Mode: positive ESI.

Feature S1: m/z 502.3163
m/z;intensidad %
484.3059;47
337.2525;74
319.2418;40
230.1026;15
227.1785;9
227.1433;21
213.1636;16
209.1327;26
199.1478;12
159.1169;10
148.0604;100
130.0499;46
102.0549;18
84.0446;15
Level 3: related to the [M+H-2H2O]+ ion of Ser-CA, CC(CCC(=O)NC(CO)C(=O)O)C1CCC2C3C(O)CC4CC(O)CCC4(C)C3CC(O)C12C, with +C2H2O (+42.0106 Da). Ion formula C29H44NO6+. RT = 4.4 min.
Annotated peaks: m/z 102.0549 C4H8NO2+; m/z 130.0499 C5H8NO3+; m/z 148.0604 C5H10NO4+; m/z 159.1169 C12H15+; m/z 199.1478 C15H19+; m/z 209.1327 C16H17+; m/z 213.1636 C16H21+; m/z 227.1433 C16H19O+; m/z 227.1785 C17H23+; m/z 230.1026 C10H16NO5+; m/z 319.2418 C24H31+; m/z 337.2525 C24H33O+; m/z 484.3059 C29H42NO5+

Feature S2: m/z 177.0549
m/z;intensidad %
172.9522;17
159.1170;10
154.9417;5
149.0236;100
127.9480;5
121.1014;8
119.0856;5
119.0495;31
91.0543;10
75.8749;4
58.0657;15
Ion formula C10H9O3+; adduct and structure open. Estimated probability 0.99. RT = 5.0 min.
Ranked candidates for C10H10O4 [M+H-H2O]+: Monoethyl phthalate, CCOC(=O)c1ccccc1C(=O)O: 0.29; other: 0.71
Annotated peaks: m/z 91.0543 C7H7+; m/z 119.0495 C8H7O+; m/z 149.0236 C8H5O3+

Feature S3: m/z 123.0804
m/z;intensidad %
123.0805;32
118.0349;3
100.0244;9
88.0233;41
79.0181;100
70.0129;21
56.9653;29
C8H11O+; most likely C8H10O as [M+H]+. No structure assigned. Estimated probability 0.98. RT = 5.0 min.
Annotated peaks: m/z 79.0181 C5H3O+; m/z 123.0805 C8H11O+ (precursor)

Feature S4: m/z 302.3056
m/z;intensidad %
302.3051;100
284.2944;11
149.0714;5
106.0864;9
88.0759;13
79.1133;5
C18H40NO2+; most likely C18H39NO2 as [M+H]+. No structure assigned. Estimated probability 0.91. RT = 5.7 min.
Ranked candidates: 2,2'-(Tetradecylimino)diethanol, CCCCCCCCCCCCCCN(CCO)CCO as [M+H]+: 0.42; stearic acid, CCCCCCCCCCCCCCCCCC(=O)O as [M+NH4]+: 0.23; other: 0.35
Annotated peaks: m/z 88.0759 C4H10NO+; m/z 106.0864 C4H12NO2+; m/z 284.2944 C18H38NO+; m/z 302.3051 C18H40NO2+ (precursor)

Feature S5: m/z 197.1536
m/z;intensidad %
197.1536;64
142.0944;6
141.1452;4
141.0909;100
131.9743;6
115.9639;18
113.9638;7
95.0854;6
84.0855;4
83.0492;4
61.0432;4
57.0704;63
C12H21O2+; most likely C12H20O2 as [M+H]+. No structure assigned. Estimated probability 0.95. RT = 5.7 min.
Ranked candidates for C12H20O2 [M+H]+: 2-tert-butyl-5,5-dimethylcyclohexane-1,3-dione, CC1(C)CC(=O)C(C(C)(C)C)C(=O)C1: 0.44; 5,5-dimethyl-3-(2-methylpropoxy)cyclohex-2-en-1-one, CC(C)COC1=CC(=O)CC(C)(C)C1: 0.06; other: 0.50
Annotated peaks: m/z 57.0704 C4H9+; m/z 83.0492 C5H7O+; m/z 95.0854 C7H11+; m/z 141.0909 C8H13O2+; m/z 197.1536 C12H21O2+ (precursor)

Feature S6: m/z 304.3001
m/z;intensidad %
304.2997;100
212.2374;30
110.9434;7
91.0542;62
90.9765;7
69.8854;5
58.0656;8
[M]+ of C21H38N: Benzododecinium, CCCCCCCCCCCC[N+](C)(C)Cc1ccccc1, or an isomer much like it. Likely class: Benzene and substituted derivatives. Estimated probability 0.95. RT = 6.3 min.
Ranked candidates for C21H38N [M]+: Benzododecinium, CCCCCCCCCCCC[N+](C)(C)Cc1ccccc1: 0.95; other: 0.05
Annotated peaks: m/z 58.0656 C3H8N+; m/z 91.0542 C7H7+; m/z 212.2374 C14H30N+; m/z 304.2997 C21H38N+ (precursor)

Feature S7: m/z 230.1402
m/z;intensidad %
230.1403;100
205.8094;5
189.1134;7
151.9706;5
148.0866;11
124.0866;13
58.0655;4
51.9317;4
Ion formula C12H16N5+; adduct and structure open. Estimated probability 1.00. RT = 7.6 min.
Annotated peaks: m/z 58.0655 C3H8N+; m/z 124.0866 C6H10N3+; m/z 148.0866 C8H10N3+; m/z 189.1134 C10H13N4+; m/z 230.1403 C12H16N5+ (precursor)

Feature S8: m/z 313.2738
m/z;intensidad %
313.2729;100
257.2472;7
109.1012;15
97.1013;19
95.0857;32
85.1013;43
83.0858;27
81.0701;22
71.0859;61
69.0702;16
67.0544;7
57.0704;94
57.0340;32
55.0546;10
Ion formula C19H37O3+; adduct and structure open. Likely class: Glycerolipids. Estimated probability 1.00. RT = 7.7 min.
Annotated peaks: m/z 55.0546 C4H7+; m/z 57.0340 C3H5O+; m/z 57.0704 C4H9+; m/z 67.0544 C5H7+; m/z 69.0702 C5H9+; m/z 71.0859 C5H11+; m/z 81.0701 C6H9+; m/z 83.0858 C6H11+; m/z 85.1013 C6H13+; m/z 95.0857 C7H11+; m/z 97.1013 C7H13+; m/z 109.1012 C8H13+; m/z 257.2472 C16H33O2+; m/z 313.2729 C19H37O3+ (precursor)

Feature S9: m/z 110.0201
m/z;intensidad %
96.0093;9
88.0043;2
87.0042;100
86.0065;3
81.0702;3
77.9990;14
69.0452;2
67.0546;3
No annotation. RT = 9.2 min

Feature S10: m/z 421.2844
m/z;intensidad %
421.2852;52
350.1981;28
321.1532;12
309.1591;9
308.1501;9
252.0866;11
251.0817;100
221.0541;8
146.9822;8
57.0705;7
C27H37N2O2+; most likely C27H36N2O2 as [M+H]+. No structure assigned. Likely class: Anthracenes. Estimated probability 0.98. RT = 9.4 min.
Ranked candidates for C27H36N2O2 [M+H]+: 1-(2-ethylhexylamino)-4-(pentylamino)anthracene-9,10-dione, CCCCCNc1ccc(NCC(CC)CCCC)c2c1C(=O)c1ccccc1C2=O: 0.10; CCCCCCCCNc1ccc(NCCCCC)c2c1C(=O)c1ccccc1C2=O (in silico): 0.09; CCCCC(CC)CNc1ccc(NCCC(C)C)c2c1C(=O)c1ccccc1C2=O: 0.09; other: 0.72
Annotated peaks: m/z 57.0705 C4H9+; m/z 251.0817 C15H11N2O2+; m/z 309.1591 C19H21N2O2+; m/z 350.1981 C22H26N2O2+•; m/z 421.2852 C27H37N2O2+ (precursor)

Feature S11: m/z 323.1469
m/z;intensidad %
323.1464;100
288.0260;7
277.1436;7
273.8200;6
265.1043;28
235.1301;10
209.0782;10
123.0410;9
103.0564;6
C15H24NaO6+; most likely C15H24O6 as [M+Na]+. No structure assigned. Estimated probability 0.94. RT = 11.2 min.
Ranked candidates for C15H24O6 [M+Na]+: C=CCOC1C(C2COC(C)(C)O2)OC2OC(C)(C)OC21: 0.06; C=CCC1(O)C(C2COC(C)(C)O2)OC2OC(C)(C)OC21: 0.06; C=CC1(O)C2OC(C)(C)OC2OC1(C)C1COC(C)(C)O1: 0.03; other: 0.85
Annotated peaks: m/z 123.0410 C5H8NaO2+; m/z 209.0782 C9H14NaO4+; m/z 235.1301 C12H20NaO3+; m/z 265.1043 C12H18NaO5+; m/z 323.1464 C15H24NaO6+ (precursor)

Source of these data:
Instrument: Q Exactive
Sample: method: C18 reverse phase, positive ESI, Q Exactive; run type: standard
Study: ONR Primary Bile acids
Tags: GNPS, Metabolomics, Bile acids
